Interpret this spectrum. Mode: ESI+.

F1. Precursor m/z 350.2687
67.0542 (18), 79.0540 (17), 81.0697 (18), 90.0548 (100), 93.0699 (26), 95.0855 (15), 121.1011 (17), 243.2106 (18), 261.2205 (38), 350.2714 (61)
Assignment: C21H35NO3, [M+H]+: FA 18:3 amide of alanine or an isomer (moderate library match). (N-acyl amide). Elutes at 474 s.
Peak assignments: 350.2714 C21H36NO3+ precursor | 243.2106 C18H27+ | 121.1011 C9H13+ | 95.0855 C7H11+ | 93.0699 C7H9+ | 90.0548 C3H8NO2+ | 81.0697 C6H9+ | 79.0540 C6H7+ | 67.0542 C5H7+

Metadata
Organism: Mus musculus
Acquired on: Q Exactive
Title: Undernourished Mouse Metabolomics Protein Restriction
